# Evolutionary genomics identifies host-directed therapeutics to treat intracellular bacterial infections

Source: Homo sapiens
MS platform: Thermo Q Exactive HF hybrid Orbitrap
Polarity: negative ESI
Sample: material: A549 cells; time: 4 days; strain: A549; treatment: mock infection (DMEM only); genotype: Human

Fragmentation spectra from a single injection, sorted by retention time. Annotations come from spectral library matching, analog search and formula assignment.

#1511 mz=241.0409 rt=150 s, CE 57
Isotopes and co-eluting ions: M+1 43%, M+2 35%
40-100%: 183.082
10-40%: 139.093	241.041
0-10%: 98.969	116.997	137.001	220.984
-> Not annotated.

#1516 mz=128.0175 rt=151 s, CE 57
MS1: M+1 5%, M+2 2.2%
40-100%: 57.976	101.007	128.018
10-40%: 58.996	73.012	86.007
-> Ion formula C5H6NOS-; adduct and structure open.
Peak assignments: 57.976 = CNS- (loss of C4H6O) | 58.996 = C2H3S- (loss of C3H3NO) | 73.012 = C3H5S- (loss of C2HNO) | 86.007 = C3H4NS- (loss of C2H2O) | 101.007 = C4H5OS- (loss of HCN) | 128.018 = precursor

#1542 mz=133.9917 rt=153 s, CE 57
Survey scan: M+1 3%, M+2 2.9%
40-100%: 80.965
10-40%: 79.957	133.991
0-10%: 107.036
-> Ion formula C3H4NO3S-; adduct and structure open. Likely class: Organic sulfonic acids and derivatives.
Peak assignments: 80.965 = HO3S- (loss of C3H3N) | 133.991 = precursor

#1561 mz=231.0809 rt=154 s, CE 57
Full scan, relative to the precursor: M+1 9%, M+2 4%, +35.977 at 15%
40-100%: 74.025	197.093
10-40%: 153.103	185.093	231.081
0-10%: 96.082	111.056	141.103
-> Ion formula C9H15N2O3S-; adduct and structure open. Likely class: Carboxylic acids and derivatives.
Peak assignments: 74.025 = C2H4NO2- | 141.103 = C7H13N2O- (loss of C2H2O2S) | 153.103 = C8H13N2O- (loss of CH2O2S) | 185.093 = C8H13N2O3- (loss of CH2S) | 197.093 = C9H13N2O3- (loss of H2S) | 231.081 = precursor

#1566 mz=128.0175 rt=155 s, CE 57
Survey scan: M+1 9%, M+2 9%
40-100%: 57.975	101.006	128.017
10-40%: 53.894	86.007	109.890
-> C5H6NOS-; most likely C5H7NOS as [M-H]-. No structure assigned.
Peak assignments: 57.975 = CNS- (loss of C4H6O) | 86.007 = C3H4NS- (loss of C2H2O) | 101.006 = C4H5OS- (loss of HCN) | 128.017 = precursor
Candidates for C5H7NOS [M-H]-, with the chance of each: 3-oxobutan-2-yl thiocyanate, CC(=O)C(C)SC#N: 0.10 | something else: 0.90

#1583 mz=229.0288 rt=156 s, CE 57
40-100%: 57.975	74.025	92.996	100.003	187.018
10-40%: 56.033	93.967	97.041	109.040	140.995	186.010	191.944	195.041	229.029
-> C8H9N2O4S-; most likely C8H10N2O4S as [M-H]-. No structure assigned. Likely class: Carboxylic acids and derivatives.
Peak assignments: 57.975 = CNS- | 74.025 = C2H4NO2- | 97.041 = C4H5N2O- | 100.003 = C3H2NO3- | 109.040 = C5H5N2O- | 140.995 = C4HN2O4- (loss of C4H8S) | 186.010 = C6H6N2O3S-• | 187.018 = C6H7N2O3S- (loss of C2H2O) | 195.041 = C8H7N2O4- (loss of H2S) | 229.029 = precursor

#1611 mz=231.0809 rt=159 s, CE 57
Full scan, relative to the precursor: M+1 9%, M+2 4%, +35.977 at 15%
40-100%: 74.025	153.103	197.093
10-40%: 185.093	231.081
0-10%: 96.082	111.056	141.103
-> Ion formula C9H15N2O3S-; adduct and structure open. Likely class: Carboxylic acids and derivatives.
Peak assignments: 74.025 = C2H4NO2- | 96.082 = C6H10N- | 111.056 = C5H7N2O- | 141.103 = C7H13N2O- (loss of C2H2O2S) | 153.103 = C8H13N2O- (loss of CH2O2S) | 185.093 = C8H13N2O3- (loss of CH2S) | 197.093 = C9H13N2O3- (loss of H2S) | 231.081 = precursor

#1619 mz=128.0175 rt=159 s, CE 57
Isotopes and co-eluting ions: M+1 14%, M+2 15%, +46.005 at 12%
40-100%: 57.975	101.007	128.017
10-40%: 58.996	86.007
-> C5H6NOS-; most likely C5H7NOS as [M-H]-. No structure assigned.
Peak assignments: 57.975 = CNS- (loss of C4H6O) | 58.996 = C2H3S- (loss of C3H3NO) | 86.007 = C3H4NS- (loss of C2H2O) | 101.007 = C4H5OS- (loss of HCN) | 128.017 = precursor
Candidates for C5H7NOS [M-H]-, with the chance of each: 3-oxobutan-2-yl thiocyanate, CC(=O)C(C)SC#N: 0.10 | something else: 0.90

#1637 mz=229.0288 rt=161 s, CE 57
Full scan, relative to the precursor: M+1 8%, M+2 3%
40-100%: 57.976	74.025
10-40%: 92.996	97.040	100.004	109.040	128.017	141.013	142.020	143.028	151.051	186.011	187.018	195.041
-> Ion formula C8H9N2O4S-; adduct and structure open. Likely class: Carboxylic acids and derivatives.
Peak assignments: 57.976 = CNS- | 74.025 = C2H4NO2- | 97.040 = C4H5N2O- | 100.004 = C3H2NO3- | 109.040 = C5H5N2O- | 128.017 = C5H6NOS- | 141.013 = C5H5N2OS- (loss of C3H4O3) | 142.020 = C5H6N2OS-• | 143.028 = C5H7N2OS- (loss of C3H2O3) | 151.051 = C7H7N2O2- (loss of CH2O2S) | 186.011 = C6H6N2O3S-• | 187.018 = C6H7N2O3S- (loss of C2H2O) | 195.041 = C8H7N2O4- (loss of H2S)

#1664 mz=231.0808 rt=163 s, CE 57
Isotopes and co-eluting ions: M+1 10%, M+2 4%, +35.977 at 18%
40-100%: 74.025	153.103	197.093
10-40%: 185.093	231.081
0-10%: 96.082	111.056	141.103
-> Ion formula C9H15N2O3S-; adduct and structure open. Likely class: Carboxylic acids and derivatives.
Peak assignments: 74.025 = C2H4NO2- | 141.103 = C7H13N2O- (loss of C2H2O2S) | 153.103 = C8H13N2O- (loss of CH2O2S) | 185.093 = C8H13N2O3- (loss of CH2S) | 197.093 = C9H13N2O3- (loss of H2S) | 231.081 = precursor

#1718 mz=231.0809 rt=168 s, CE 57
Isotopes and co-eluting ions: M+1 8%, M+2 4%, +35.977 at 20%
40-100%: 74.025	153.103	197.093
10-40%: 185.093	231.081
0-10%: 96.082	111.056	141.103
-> Ion formula C9H15N2O3S-; adduct and structure open. Likely class: Carboxylic acids and derivatives.
Peak assignments: 74.025 = C2H4NO2- | 141.103 = C7H13N2O- (loss of C2H2O2S) | 153.103 = C8H13N2O- (loss of CH2O2S) | 185.093 = C8H13N2O3- (loss of CH2S) | 197.093 = C9H13N2O3- (loss of H2S) | 231.081 = precursor

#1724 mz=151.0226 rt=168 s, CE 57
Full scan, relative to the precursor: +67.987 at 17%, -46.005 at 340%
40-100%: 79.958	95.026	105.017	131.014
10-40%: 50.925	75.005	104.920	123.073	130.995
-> Not annotated.

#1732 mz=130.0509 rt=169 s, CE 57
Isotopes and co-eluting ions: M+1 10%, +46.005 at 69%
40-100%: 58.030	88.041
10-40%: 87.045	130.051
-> Ion formula C5H8NO3-; adduct and structure open. Likely class: Carboxylic acids and derivatives.
Peak assignments: 58.030 = C2H4NO- (loss of C3H4O2) | 87.045 = C4H7O2- (loss of HNCO) | 88.041 = C3H6NO2- (loss of C2H2O) | 130.051 = precursor

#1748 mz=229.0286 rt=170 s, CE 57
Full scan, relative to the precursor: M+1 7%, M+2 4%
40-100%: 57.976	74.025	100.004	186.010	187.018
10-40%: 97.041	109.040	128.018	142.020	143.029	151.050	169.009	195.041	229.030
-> Ion formula C8H9N2O4S-; adduct and structure open. Likely class: Carboxylic acids and derivatives.
Peak assignments: 57.976 = CNS- | 74.025 = C2H4NO2- | 97.041 = C4H5N2O- | 100.004 = C3H2NO3- | 109.040 = C5H5N2O- | 128.018 = C5H6NOS- | 142.020 = C5H6N2OS-• | 143.029 = C5H7N2OS- (loss of C3H2O3) | 151.050 = C7H7N2O2- (loss of CH2O2S) | 169.009 = C6H5N2O2S- (loss of C2H4O2) | 186.010 = C6H6N2O3S-• | 187.018 = C6H7N2O3S- (loss of C2H2O) | 195.041 = C8H7N2O4- (loss of H2S) | 229.030 = precursor

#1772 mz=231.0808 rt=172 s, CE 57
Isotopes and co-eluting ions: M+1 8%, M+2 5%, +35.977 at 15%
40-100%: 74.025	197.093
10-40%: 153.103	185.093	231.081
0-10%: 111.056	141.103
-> Ion formula C9H15N2O3S-; adduct and structure open. Likely class: Carboxylic acids and derivatives.
Peak assignments: 74.025 = C2H4NO2- | 141.103 = C7H13N2O- (loss of C2H2O2S) | 153.103 = C8H13N2O- (loss of CH2O2S) | 185.093 = C8H13N2O3- (loss of CH2S) | 197.093 = C9H13N2O3- (loss of H2S) | 231.081 = precursor

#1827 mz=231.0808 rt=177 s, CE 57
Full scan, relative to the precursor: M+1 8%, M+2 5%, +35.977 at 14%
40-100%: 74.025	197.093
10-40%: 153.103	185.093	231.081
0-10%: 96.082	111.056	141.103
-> Ion formula C9H15N2O3S-; adduct and structure open. Likely class: Carboxylic acids and derivatives.
Peak assignments: 74.025 = C2H4NO2- | 141.103 = C7H13N2O- (loss of C2H2O2S) | 153.103 = C8H13N2O- (loss of CH2O2S) | 185.093 = C8H13N2O3- (loss of CH2S) | 197.093 = C9H13N2O3- (loss of H2S) | 231.081 = precursor

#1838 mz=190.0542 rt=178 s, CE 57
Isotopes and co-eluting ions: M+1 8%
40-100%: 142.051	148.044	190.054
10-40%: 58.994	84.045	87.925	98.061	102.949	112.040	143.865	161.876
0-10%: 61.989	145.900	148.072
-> N-acetyl-dl-methionine, CSCCC(NC(C)=O)C(=O)O; C7H13NO3S, [M-H]-. No standard was run. Likely class: Carboxylic acids and derivatives.
Peak assignments: 84.045 = C4H6NO- | 98.061 = C5H8NO- (loss of C2H4O2S) | 112.040 = C5H6NO2- (loss of C2H6OS) | 142.051 = C6H8NO3- (loss of CH4S) | 148.044 = C5H10NO2S- (loss of C2H2O) | 190.054 = precursor
Candidates for C7H13NO3S [M-H]-, with the chance of each: N-acetyl-dl-methionine, CSCCC(NC(C)=O)C(=O)O: 0.98 | something else: 0.02

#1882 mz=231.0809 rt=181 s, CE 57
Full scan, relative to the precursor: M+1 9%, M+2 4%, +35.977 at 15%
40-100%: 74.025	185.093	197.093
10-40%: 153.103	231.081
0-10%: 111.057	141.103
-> Ion formula C9H15N2O3S-; adduct and structure open. Likely class: Carboxylic acids and derivatives.
Peak assignments: 74.025 = C2H4NO2- | 141.103 = C7H13N2O- (loss of C2H2O2S) | 153.103 = C8H13N2O- (loss of CH2O2S) | 185.093 = C8H13N2O3- (loss of CH2S) | 197.093 = C9H13N2O3- (loss of H2S) | 231.081 = precursor

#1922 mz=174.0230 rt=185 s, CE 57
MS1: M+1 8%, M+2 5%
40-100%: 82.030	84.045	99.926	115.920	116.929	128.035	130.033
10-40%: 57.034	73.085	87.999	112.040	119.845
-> Ion formula C6H8NO3S-; adduct and structure open.
Peak assignments: 57.034 = C3H5O- | 82.030 = C4H4NO- (loss of C2H4O2S) | 84.045 = C4H6NO- (loss of C2H2O2S) | 112.040 = C5H6NO2- (loss of CH2OS) | 128.035 = C5H6NO3- (loss of CH2S) | 130.033 = C5H8NOS- (loss of CO2)

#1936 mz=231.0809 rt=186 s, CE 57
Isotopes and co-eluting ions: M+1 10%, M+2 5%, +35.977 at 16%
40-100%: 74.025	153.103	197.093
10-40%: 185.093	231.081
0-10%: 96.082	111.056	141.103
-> Ion formula C9H15N2O3S-; adduct and structure open. Likely class: Carboxylic acids and derivatives.
Peak assignments: 74.025 = C2H4NO2- | 141.103 = C7H13N2O- (loss of C2H2O2S) | 153.103 = C8H13N2O- (loss of CH2O2S) | 185.093 = C8H13N2O3- (loss of CH2S) | 197.093 = C9H13N2O3- (loss of H2S) | 231.081 = precursor

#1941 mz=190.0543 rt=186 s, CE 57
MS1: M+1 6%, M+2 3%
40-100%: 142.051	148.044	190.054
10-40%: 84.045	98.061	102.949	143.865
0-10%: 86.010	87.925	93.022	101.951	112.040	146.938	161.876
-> [M-H]-, C7H13NO3S, CSCCC(NC(C)=O)C(=O)O, N-acetyl-dl-methionine [level 2]. (Carboxylic acids and derivatives).
Peak assignments: 84.045 = C4H6NO- | 98.061 = C5H8NO- (loss of C2H4O2S) | 112.040 = C5H6NO2- (loss of C2H6OS) | 142.051 = C6H8NO3- (loss of CH4S) | 148.044 = C5H10NO2S- (loss of C2H2O) | 190.054 = precursor

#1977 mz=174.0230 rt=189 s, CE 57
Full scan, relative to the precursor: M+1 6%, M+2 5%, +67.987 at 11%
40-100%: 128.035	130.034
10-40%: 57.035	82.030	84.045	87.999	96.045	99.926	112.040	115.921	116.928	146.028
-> Ion formula C6H8NO3S-; adduct and structure open.
Peak assignments: 57.035 = C3H5O- | 82.030 = C4H4NO- (loss of C2H4O2S) | 84.045 = C4H6NO- (loss of C2H2O2S) | 96.045 = C5H6NO- (loss of CH2O2S) | 112.040 = C5H6NO2- (loss of CH2OS) | 128.035 = C5H6NO3- (loss of CH2S) | 130.034 = C5H8NOS- (loss of CO2) | 146.028 = C5H8NO2S- (loss of CO)
Candidates for C6H9NO3S [M-H]-, with the chance of each: 2-[(2-oxothiolan-3-yl)amino]acetic acid, O=C(O)CNC1CCSC1=O: 0.21 | 3-formamidothiolane-3-carboxylic acid, O=CNC1(C(=O)O)CCSC1: 0.05 | 6-methyl-5-oxothiomorpholine-3-carboxylic acid, CC1SCC(C(=O)O)NC1=O: 0.05 | something else: 0.69

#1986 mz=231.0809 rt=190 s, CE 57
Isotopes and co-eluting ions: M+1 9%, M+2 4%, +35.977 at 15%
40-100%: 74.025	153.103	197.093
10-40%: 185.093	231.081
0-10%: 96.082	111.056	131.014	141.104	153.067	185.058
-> Ion formula C9H15N2O3S-; adduct and structure open. Likely class: Carboxylic acids and derivatives.
Peak assignments: 74.025 = C2H4NO2- | 141.104 = C7H13N2O- (loss of C2H2O2S) | 153.103 = C8H13N2O- (loss of CH2O2S) | 185.093 = C8H13N2O3- (loss of CH2S) | 197.093 = C9H13N2O3- (loss of H2S) | 231.081 = precursor

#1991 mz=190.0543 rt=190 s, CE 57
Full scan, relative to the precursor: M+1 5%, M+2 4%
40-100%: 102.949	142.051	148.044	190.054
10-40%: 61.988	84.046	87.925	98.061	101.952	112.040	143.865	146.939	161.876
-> Ion formula C7H12NO3S-; adduct and structure open. Likely class: Carboxylic acids and derivatives.
Peak assignments: 84.046 = C4H6NO- | 98.061 = C5H8NO- (loss of C2H4O2S) | 112.040 = C5H6NO2- (loss of C2H6OS) | 142.051 = C6H8NO3- (loss of CH4S) | 148.044 = C5H10NO2S- (loss of C2H2O) | 190.054 = precursor

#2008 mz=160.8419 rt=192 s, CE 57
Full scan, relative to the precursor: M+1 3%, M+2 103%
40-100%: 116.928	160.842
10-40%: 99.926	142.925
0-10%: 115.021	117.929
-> Unknown.

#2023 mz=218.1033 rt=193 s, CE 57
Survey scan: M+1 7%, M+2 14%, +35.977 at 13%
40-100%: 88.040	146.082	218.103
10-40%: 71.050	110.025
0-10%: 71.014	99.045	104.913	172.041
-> [M-H]- of pantothenic acid (C9H17NO5); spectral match. CC(C)(CO)C(O)C(=O)NCCC(=O)O No standard was run, so an isomer is possible. Compound class: Organooxygen compounds.
Peak assignments: 71.014 = C3H3O2- | 71.050 = C4H7O- | 88.040 = C3H6NO2- | 99.045 = C5H7O2- | 146.082 = C6H12NO3- (loss of C3H4O2) | 218.103 = precursor

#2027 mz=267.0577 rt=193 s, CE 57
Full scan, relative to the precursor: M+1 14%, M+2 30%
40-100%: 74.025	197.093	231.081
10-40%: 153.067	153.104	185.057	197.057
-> C9H16ClN2O3S-; most likely C9H16N2O3S as [M+Cl]-. No structure assigned. Likely class: Carboxylic acids and derivatives. This ion alone may not settle the call.
Peak assignments: 74.025 = C2H4NO2- | 153.067 = C7H9N2O2- | 153.104 = C8H13N2O- | 197.093 = C9H13N2O3- (loss of H3ClS) | 231.081 = C9H15N2O3S- (loss of HCl)

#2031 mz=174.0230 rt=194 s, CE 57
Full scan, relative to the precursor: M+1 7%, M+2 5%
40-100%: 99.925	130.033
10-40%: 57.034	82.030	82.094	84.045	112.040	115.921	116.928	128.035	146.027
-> Ion formula C6H8NO3S-; adduct and structure open.
Peak assignments: 57.034 = C3H5O- | 82.030 = C4H4NO- (loss of C2H4O2S) | 84.045 = C4H6NO- (loss of C2H2O2S) | 112.040 = C5H6NO2- (loss of CH2OS) | 128.035 = C5H6NO3- (loss of CH2S) | 130.033 = C5H8NOS- (loss of CO2) | 146.027 = C5H8NO2S- (loss of CO)
Candidates for C6H9NO3S [M-H]-, with the chance of each: 2-[(2-oxothiolan-3-yl)amino]acetic acid, O=C(O)CNC1CCSC1=O: 0.21 | 3-formamidothiolane-3-carboxylic acid, O=CNC1(C(=O)O)CCSC1: 0.05 | 6-methyl-5-oxothiomorpholine-3-carboxylic acid, CC1SCC(C(=O)O)NC1=O: 0.05 | something else: 0.69

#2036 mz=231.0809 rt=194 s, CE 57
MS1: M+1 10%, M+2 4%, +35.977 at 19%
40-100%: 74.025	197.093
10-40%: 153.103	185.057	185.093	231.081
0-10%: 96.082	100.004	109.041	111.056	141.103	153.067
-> Ion formula C9H15N2O3S-; adduct and structure open. Likely class: Carboxylic acids and derivatives.
Peak assignments: 74.025 = C2H4NO2- | 100.004 = C3H2NO3- | 109.041 = C5H5N2O- | 111.056 = C5H7N2O- | 141.103 = C7H13N2O- (loss of C2H2O2S) | 153.067 = C7H9N2O2- (loss of C2H6OS) | 153.103 = C8H13N2O- (loss of CH2O2S) | 185.093 = C8H13N2O3- (loss of CH2S) | 197.093 = C9H13N2O3- (loss of H2S) | 231.081 = precursor

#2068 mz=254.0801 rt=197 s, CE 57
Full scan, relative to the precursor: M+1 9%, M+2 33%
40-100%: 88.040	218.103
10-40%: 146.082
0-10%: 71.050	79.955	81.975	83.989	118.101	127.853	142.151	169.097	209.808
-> pantothenic acid, CC(C)(CO)C(O)C(=O)NCCC(=O)O; C9H17NO5, [M+Cl]-. No standard was run. Likely class: Organooxygen compounds.
Peak assignments: 71.050 = C4H7O- | 88.040 = C3H6NO2- | 146.082 = C6H12NO3- | 218.103 = C9H16NO5- (loss of HCl)
Candidates for C9H17NO5 [M+Cl]-, with the chance of each: pantothenic acid, CC(C)(CO)C(O)C(=O)NCCC(=O)O: 0.94 | something else: 0.06
